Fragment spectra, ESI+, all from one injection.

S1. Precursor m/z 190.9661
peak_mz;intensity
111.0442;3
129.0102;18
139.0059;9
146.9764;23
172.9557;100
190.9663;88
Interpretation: Likely formula C7H4Cl2O2 ([M+H]+, ion C7H5Cl2O2+). Class: Benzene and substituted derivatives. RT 9 s.
Peaks: m/z 146.9764 C6H5Cl2+ loss of CO2; m/z 172.9557 C7H3Cl2O+ loss of H2O; m/z 190.9663 C7H5Cl2O2+ precursor
Structure candidates for C7H4Cl2O2 [M+H]+, most likely first: 2,4-Dichlorobenzoic acid, O=C(O)c1ccc(Cl)cc1Cl 30%; 2,6-dichlorobenzoic acid, O=C(O)c1c(Cl)cccc1Cl 10%; 2,5-dichlorobenzoic acid, O=C(O)c1cc(Cl)ccc1Cl 9%; 3,4-dichlorobenzoic acid, O=C(O)c1ccc(Cl)c(Cl)c1 5%; 2,3-dichlorobenzoic acid, O=C(O)c1cccc(Cl)c1Cl 5%; none of these 41%

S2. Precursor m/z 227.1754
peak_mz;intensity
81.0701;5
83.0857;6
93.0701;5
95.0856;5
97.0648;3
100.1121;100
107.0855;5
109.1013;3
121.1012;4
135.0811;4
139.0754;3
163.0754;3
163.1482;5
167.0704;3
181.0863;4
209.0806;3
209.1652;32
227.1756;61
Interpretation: Composition C12H23N2O2+; not identified further. RT 25 s.
Peaks: m/z 81.0701 C6H9+ loss of C6H14N2O2; m/z 83.0857 C6H11+ loss of C6H12N2O2; m/z 93.0701 C7H9+ loss of C5H14N2O2; m/z 95.0856 C7H11+ loss of C5H12N2O2; m/z 100.1121 C6H14N+ loss of C6H9NO2; m/z 107.0855 C8H11+ loss of C4H12N2O2; m/z 209.1652 C12H21N2O+ loss of H2O; m/z 227.1756 C12H23N2O2+ precursor

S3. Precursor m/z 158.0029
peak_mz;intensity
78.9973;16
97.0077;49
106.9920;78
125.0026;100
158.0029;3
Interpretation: No annotation. RT 32 s.

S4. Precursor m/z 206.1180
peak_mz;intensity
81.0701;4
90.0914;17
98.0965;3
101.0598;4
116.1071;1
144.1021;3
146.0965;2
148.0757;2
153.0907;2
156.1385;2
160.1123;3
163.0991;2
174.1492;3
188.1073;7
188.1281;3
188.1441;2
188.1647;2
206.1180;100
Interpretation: Ion formula probably C12H16NO2+. RT 40 s.
Peaks: m/z 81.0701 C6H9+ loss of C6H7NO2; m/z 90.0914 C4H12NO+ loss of C8H4O; m/z 98.0965 C6H12N+ loss of C6H4O2; m/z 101.0598 C5H9O2+ loss of C7H7N; m/z 146.0965 C10H12N+ loss of C2H4O2; m/z 148.0757 C9H10NO+ loss of C3H6O; m/z 153.0907 C9H13O2+ loss of C3H3N; m/z 160.1123 C11H14N+ loss of CH2O2; m/z 163.0991 C10H13NO+•; m/z 188.1073 C12H14NO+ loss of H2O; m/z 206.1180 C12H16NO2+ precursor

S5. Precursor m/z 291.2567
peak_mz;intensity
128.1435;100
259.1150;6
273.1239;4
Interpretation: Unassigned. RT 42 s.

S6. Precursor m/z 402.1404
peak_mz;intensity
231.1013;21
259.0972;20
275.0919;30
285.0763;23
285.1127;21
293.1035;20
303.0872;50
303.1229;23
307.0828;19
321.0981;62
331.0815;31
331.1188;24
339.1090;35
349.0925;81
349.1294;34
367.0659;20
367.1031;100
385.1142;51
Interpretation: Likely formula C17H20O10 ([M+NH4]+, ion C17H24NO10+). RT 44 s.
Peaks: m/z 231.1013 C14H15O3+ loss of C3H9NO7; m/z 259.0972 C15H15O4+ loss of C2H9NO6; m/z 275.0919 C15H15O5+ loss of C2H9NO5; m/z 285.0763 C16H13O5+ loss of CH11NO5; m/z 303.0872 C16H15O6+ loss of CH9NO4; m/z 321.0981 C16H17O7+ loss of CH7NO3; m/z 331.0815 C17H15O7+ loss of H9NO3; m/z 349.0925 C17H17O8+ loss of 2 H2O + NH3; m/z 367.1031 C17H19O9+ loss of H2O + NH3; m/z 385.1142 C17H21O10+ loss of NH3

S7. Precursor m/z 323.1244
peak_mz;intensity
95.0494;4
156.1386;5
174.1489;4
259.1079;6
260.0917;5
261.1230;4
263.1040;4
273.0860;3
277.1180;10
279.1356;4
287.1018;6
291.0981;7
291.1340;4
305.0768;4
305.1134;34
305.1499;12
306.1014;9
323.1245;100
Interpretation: Composition C15H19N2O6+; not identified further. RT 45 s.
Peaks: m/z 95.0494 C6H7O+; m/z 259.1079 C14H15N2O3+ loss of CH2O2 + H2O; m/z 260.0917 C14H14NO4+ loss of CH5NO2; m/z 261.1230 C14H17N2O3+ loss of CH2O3; m/z 277.1180 C14H17N2O4+ loss of CH2O2; m/z 291.0981 C14H15N2O5+ loss of CH4O; m/z 305.1134 C15H17N2O5+ loss of H2O; m/z 323.1245 C15H19N2O6+ precursor

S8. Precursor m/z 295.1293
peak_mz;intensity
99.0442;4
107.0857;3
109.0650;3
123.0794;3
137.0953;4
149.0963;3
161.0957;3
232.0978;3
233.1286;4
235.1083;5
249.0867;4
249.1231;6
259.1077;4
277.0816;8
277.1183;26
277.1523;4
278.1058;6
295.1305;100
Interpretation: Composition C14H19N2O5+; not identified further. RT 45 s.
Peaks: m/z 99.0442 C5H7O2+ loss of C9H12N2O3; m/z 107.0857 C8H11+ loss of C6H8N2O5; m/z 109.0650 C7H9O+ loss of C7H10N2O4; m/z 137.0953 C9H13O+ loss of C5H6N2O4; m/z 161.0957 C11H13O+ loss of C3H6N2O4; m/z 232.0978 C13H14NO3+ loss of CH5NO2; m/z 233.1286 C13H17N2O2+ loss of CH2O3; m/z 235.1083 C12H15N2O3+ loss of C2H4O2; m/z 249.0867 C12H13N2O4+ loss of C2H6O; m/z 249.1231 C13H17N2O3+ loss of CH2O2; m/z 259.1077 C14H15N2O3+ loss of 2 H2O; m/z 277.1183 C14H17N2O4+ loss of H2O; m/z 295.1305 C14H19N2O5+ precursor

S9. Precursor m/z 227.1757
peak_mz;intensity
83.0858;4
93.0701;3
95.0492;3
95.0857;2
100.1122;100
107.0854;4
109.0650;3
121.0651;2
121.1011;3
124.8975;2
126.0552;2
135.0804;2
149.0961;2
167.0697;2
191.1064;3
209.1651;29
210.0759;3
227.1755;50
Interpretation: Composition C12H23N2O2+; not identified further. RT 48 s.
Peaks: m/z 83.0858 C6H11+ loss of C6H12N2O2; m/z 100.1122 C6H14N+ loss of C6H9NO2; m/z 209.1651 C12H21N2O+ loss of H2O; m/z 227.1755 C12H23N2O2+ precursor

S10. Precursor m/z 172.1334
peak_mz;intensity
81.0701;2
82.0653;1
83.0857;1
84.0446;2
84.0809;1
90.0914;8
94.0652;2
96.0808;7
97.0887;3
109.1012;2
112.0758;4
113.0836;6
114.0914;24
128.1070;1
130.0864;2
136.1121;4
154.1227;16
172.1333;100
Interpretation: Composition C9H18NO2+; not identified further. RT 53 s.
Peaks: m/z 81.0701 C6H9+ loss of C3H9NO2; m/z 82.0653 C5H8N+ loss of C4H10O2; m/z 83.0857 C6H11+ loss of C3H7NO2; m/z 84.0446 C4H6NO+ loss of C5H12O; m/z 84.0809 C5H10N+ loss of C4H8O2; m/z 90.0914 C4H12NO+ loss of C5H6O; m/z 94.0652 C6H8N+ loss of C3H10O2; m/z 96.0808 C6H10N+ loss of C3H8O2; m/z 109.1012 C8H13+ loss of CH5NO2; m/z 112.0758 C6H10NO+ loss of C3H8O; m/z 114.0914 C6H12NO+ loss of C3H6O; m/z 128.1070 C7H14NO+ loss of C2H4O; m/z 130.0864 C6H12NO2+ loss of C3H6; m/z 136.1121 C9H14N+ loss of 2 H2O; m/z 154.1227 C9H16NO+ loss of H2O; m/z 172.1333 C9H18NO2+ precursor

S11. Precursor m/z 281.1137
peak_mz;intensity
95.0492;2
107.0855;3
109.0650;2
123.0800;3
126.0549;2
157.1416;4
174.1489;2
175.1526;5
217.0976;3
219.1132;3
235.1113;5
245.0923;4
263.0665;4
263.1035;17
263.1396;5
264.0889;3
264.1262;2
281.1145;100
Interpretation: Composition C13H17N2O5+; not identified further. RT 56 s.
Peaks: m/z 95.0492 C6H7O+ loss of C7H10N2O4; m/z 107.0855 C8H11+ loss of C5H6N2O5; m/z 109.0650 C7H9O+ loss of C6H8N2O4; m/z 126.0549 C6H8NO2+ loss of C7H9NO3; m/z 217.0976 C12H13N2O2+ loss of CH2O2 + H2O; m/z 219.1132 C12H15N2O2+ loss of CH2O3; m/z 245.0923 C13H13N2O3+ loss of 2 H2O; m/z 263.1035 C13H15N2O4+ loss of H2O; m/z 281.1145 C13H17N2O5+ precursor

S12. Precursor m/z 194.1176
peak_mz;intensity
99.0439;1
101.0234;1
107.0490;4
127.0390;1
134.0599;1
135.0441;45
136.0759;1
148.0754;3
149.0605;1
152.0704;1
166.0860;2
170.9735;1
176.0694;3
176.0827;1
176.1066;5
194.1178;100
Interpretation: Composition C11H16NO2+; not identified further. RT 56 s.
Peaks: m/z 107.0490 C7H7O+ loss of C4H9NO; m/z 135.0441 C8H7O2+ loss of C3H9N; m/z 148.0754 C9H10NO+ loss of C2H6O; m/z 176.1066 C11H14NO+ loss of H2O; m/z 194.1178 C11H16NO2+ precursor

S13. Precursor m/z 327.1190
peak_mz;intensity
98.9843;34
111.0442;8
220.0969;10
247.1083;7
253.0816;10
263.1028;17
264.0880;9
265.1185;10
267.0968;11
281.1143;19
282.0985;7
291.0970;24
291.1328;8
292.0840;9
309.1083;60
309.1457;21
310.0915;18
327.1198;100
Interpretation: Composition C14H19N2O7+; not identified further. RT 60 s.
Peaks: m/z 111.0442 C6H7O2+; m/z 220.0969 C12H14NO3+ loss of C2H5NO4; m/z 247.1083 C13H15N2O3+ loss of CH4O4; m/z 253.0816 C11H13N2O5+ loss of C3H6O2; m/z 263.1028 C13H15N2O4+ loss of CH2O2 + H2O; m/z 265.1185 C13H17N2O4+ loss of CH2O3; m/z 267.0968 C12H15N2O5+ loss of C2H4O2; m/z 281.1143 C13H17N2O5+ loss of CH2O2; m/z 291.0970 C14H15N2O5+ loss of 2 H2O; m/z 309.1083 C14H17N2O6+ loss of H2O; m/z 310.0915 C14H16NO7+ loss of NH3; m/z 327.1198 C14H19N2O7+ precursor

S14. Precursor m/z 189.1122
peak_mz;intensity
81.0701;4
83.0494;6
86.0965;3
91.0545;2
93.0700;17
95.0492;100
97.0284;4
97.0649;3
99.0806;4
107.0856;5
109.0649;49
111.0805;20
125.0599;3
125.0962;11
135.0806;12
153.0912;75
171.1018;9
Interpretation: Likely formula C9H16O4 ([M+H]+, ion C9H17O4+). RT 61 s.
Peaks: m/z 83.0494 C5H7O+ loss of C4H10O3; m/z 93.0700 C7H9+ loss of C2H8O4; m/z 95.0492 C6H7O+ loss of C3H10O3; m/z 107.0856 C8H11+ loss of CH6O4; m/z 109.0649 C7H9O+ loss of C2H8O3; m/z 111.0805 C7H11O+ loss of C2H6O3; m/z 125.0962 C8H13O+ loss of CH2O2 + H2O; m/z 153.0912 C9H13O2+ loss of 2 H2O; m/z 171.1018 C9H15O3+ loss of H2O

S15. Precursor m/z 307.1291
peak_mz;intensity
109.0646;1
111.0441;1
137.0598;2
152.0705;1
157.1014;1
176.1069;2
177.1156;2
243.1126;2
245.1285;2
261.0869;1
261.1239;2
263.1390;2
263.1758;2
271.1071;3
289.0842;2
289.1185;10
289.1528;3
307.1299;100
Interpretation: Composition C15H19N2O5+; not identified further. RT 62 s.
Peaks: m/z 109.0646 C7H9O+ loss of C8H10N2O4; m/z 111.0441 C6H7O2+ loss of C9H12N2O3; m/z 137.0598 C8H9O2+ loss of C7H10N2O3; m/z 152.0705 C8H10NO2+ loss of C7H9NO3; m/z 157.1014 C12H13+ loss of C3H6N2O5; m/z 176.1069 C11H14NO+ loss of C4H5NO4; m/z 177.1156 C11H15NO+•; m/z 243.1126 C14H15N2O2+ loss of CH2O2 + H2O; m/z 245.1285 C14H17N2O2+ loss of CH2O3; m/z 261.0869 C13H13N2O4+ loss of C2H6O; m/z 261.1239 C14H17N2O3+ loss of CH2O2; m/z 263.1390 C14H19N2O3+ loss of CO2; m/z 271.1071 C15H15N2O3+ loss of 2 H2O; m/z 289.1185 C15H17N2O4+ loss of H2O; m/z 307.1299 C15H19N2O5+ precursor

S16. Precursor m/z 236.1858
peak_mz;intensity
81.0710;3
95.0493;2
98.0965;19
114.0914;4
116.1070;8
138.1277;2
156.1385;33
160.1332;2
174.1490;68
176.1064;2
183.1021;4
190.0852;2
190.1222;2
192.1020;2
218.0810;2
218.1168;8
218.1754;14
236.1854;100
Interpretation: Composition C11H26NO4+; not identified further. RT 62 s.
Peaks: m/z 98.0965 C6H12N+ loss of C5H14O4; m/z 114.0914 C6H12NO+ loss of C5H14O3; m/z 116.1070 C6H14NO+ loss of C5H12O3; m/z 156.1385 C9H18NO+ loss of C2H8O3; m/z 174.1490 C9H20NO2+ loss of C2H6O2; m/z 218.1754 C11H24NO3+ loss of H2O; m/z 236.1854 C11H26NO4+ precursor

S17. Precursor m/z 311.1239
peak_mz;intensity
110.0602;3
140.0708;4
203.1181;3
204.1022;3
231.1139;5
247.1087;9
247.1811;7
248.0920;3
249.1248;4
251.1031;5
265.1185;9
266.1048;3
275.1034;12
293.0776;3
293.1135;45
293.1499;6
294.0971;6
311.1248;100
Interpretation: Likely formula C14H18N2O6 ([M+H]+, ion C14H19N2O6+). RT 63 s.
Peaks: m/z 110.0602 C6H8NO+; m/z 140.0708 C7H10NO2+ loss of C7H9NO4; m/z 203.1181 C12H15N2O+ loss of C2H4O5; m/z 204.1022 C12H14NO2+ loss of C2H5NO4; m/z 231.1139 C13H15N2O2+ loss of CH4O4; m/z 247.1087 C13H15N2O3+ loss of CH2O2 + H2O; m/z 248.0920 C13H14NO4+ loss of CH5NO2; m/z 251.1031 C12H15N2O4+ loss of C2H4O2; m/z 265.1185 C13H17N2O4+ loss of CH2O2; m/z 275.1034 C14H15N2O4+ loss of 2 H2O; m/z 293.1135 C14H17N2O5+ loss of H2O; m/z 294.0971 C14H16NO6+ loss of NH3; m/z 311.1248 C14H19N2O6+ precursor

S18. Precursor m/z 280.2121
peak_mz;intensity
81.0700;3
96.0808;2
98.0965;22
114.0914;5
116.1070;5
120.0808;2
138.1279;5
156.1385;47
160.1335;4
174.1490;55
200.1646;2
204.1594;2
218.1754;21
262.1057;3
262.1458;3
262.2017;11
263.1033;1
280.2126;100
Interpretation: Composition C13H30NO5+; not identified further. RT 65 s.
Peaks: m/z 81.0700 C6H9+ loss of C7H21NO5; m/z 98.0965 C6H12N+ loss of C7H18O5; m/z 114.0914 C6H12NO+ loss of C7H18O4; m/z 116.1070 C6H14NO+ loss of C7H16O4; m/z 138.1279 C9H16N+ loss of C4H14O5; m/z 160.1335 C8H18NO2+ loss of C5H12O3; m/z 174.1490 C9H20NO2+ loss of C4H10O3; m/z 218.1754 C11H24NO3+ loss of C2H6O2; m/z 262.2017 C13H28NO4+ loss of H2O; m/z 280.2126 C13H30NO5+ precursor

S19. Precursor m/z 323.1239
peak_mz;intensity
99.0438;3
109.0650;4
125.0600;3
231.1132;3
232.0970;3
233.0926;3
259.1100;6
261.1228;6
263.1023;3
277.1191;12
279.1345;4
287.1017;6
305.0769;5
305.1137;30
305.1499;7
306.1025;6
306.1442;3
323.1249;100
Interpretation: Composition C15H19N2O6+; not identified further. RT 66 s.
Peaks: m/z 99.0438 C5H7O2+; m/z 109.0650 C7H9O+; m/z 125.0600 C7H9O2+ loss of C8H10N2O4; m/z 231.1132 C13H15N2O2+ loss of C2H4O4; m/z 232.0970 C13H14NO3+ loss of C2H5NO3; m/z 233.0926 C12H13N2O3+ loss of C3H6O3; m/z 261.1228 C14H17N2O3+ loss of CH2O3; m/z 263.1023 C13H15N2O4+ loss of C2H4O2; m/z 277.1191 C14H17N2O4+ loss of CH2O2; m/z 279.1345 C14H19N2O4+ loss of CO2; m/z 305.1137 C15H17N2O5+ loss of H2O; m/z 323.1249 C15H19N2O6+ precursor

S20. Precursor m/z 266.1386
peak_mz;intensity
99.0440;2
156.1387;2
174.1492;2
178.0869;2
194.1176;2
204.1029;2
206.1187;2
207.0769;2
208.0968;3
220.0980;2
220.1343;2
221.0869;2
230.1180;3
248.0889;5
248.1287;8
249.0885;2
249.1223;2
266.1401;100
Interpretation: Composition C14H20NO4+; not identified further. RT 66 s.
Peaks: m/z 99.0440 C5H7O2+ loss of C9H13NO2; m/z 178.0869 C10H12NO2+ loss of C4H8O2; m/z 194.1176 C11H16NO2+ loss of C3H4O2; m/z 204.1029 C12H14NO2+ loss of C2H6O2; m/z 208.0968 C11H14NO3+ loss of C3H6O; m/z 220.0980 C12H14NO3+ loss of C2H6O; m/z 220.1343 C13H18NO2+ loss of CH2O2; m/z 230.1180 C14H16NO2+ loss of 2 H2O; m/z 248.1287 C14H18NO3+ loss of H2O; m/z 266.1401 C14H20NO4+ precursor

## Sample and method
Source given for the study: environmental samples
MS platform: Q Exactive
Preparation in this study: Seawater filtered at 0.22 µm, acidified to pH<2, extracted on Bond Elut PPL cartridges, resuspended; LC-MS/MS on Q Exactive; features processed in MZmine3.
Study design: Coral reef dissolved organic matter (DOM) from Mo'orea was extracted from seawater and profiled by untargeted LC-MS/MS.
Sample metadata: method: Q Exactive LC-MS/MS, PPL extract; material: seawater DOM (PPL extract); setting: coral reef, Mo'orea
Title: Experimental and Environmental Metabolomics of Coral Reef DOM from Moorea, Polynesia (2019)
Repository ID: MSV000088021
